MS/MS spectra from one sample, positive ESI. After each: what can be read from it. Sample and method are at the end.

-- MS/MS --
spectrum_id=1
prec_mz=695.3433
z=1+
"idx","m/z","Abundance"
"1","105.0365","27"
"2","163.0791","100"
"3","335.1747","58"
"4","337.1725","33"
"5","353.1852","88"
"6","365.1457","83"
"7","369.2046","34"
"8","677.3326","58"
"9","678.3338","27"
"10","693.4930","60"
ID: Ion C38H46F3N4O5+; neutral C38H45F3N4O5, RDBE 17; structure open. Retention 6.8 min.

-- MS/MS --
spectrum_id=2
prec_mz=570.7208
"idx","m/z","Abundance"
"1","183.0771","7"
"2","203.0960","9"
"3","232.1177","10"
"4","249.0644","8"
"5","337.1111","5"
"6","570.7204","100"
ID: No confident match or formula. Retention 10.0 min.

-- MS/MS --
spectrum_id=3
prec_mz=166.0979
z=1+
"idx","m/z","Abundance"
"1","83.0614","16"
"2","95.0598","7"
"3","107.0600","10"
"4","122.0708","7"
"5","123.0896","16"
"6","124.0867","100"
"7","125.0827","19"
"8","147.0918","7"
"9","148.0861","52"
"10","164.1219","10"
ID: Assigned ions: 148.0861 C8H10N3+, 124.0867 C6H10N3+, 122.0708 C6H8N3+, 107.0600 C6H7N2+, 95.0598 C5H7N2+, 83.0614 C4H7N2+. C8H12N3O+; most likely C8H11N3O as [M+H]+. No structure assigned. Confidence 0.85. Retention 12.2 min.
Structure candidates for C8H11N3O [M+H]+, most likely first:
- N-(2,5-dimethylpyrimidin-4-yl)acetamide, CC(=O)Nc1nc(C)ncc1C (in silico), p=0.09
- CC(=O)Nc1cnc(C)nc1C (in silico), p=0.04
- CC(=O)Nc1nc(C)cnc1C (in silico), p=0.04
- not listed, p=0.83

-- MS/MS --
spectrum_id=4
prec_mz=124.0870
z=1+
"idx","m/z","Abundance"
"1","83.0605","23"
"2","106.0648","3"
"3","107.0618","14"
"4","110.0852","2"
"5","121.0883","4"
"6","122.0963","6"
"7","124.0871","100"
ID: Peaks explained: 107.0618 C6H7N2+, 83.0605 C4H7N2+. Ion formula C6H10N3+; adduct and structure open. Likely class: Diazines. Confidence 1.00. Retention 12.2 min.

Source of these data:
Species: Homo sapiens
Mass spectrometer: maXis
Preparation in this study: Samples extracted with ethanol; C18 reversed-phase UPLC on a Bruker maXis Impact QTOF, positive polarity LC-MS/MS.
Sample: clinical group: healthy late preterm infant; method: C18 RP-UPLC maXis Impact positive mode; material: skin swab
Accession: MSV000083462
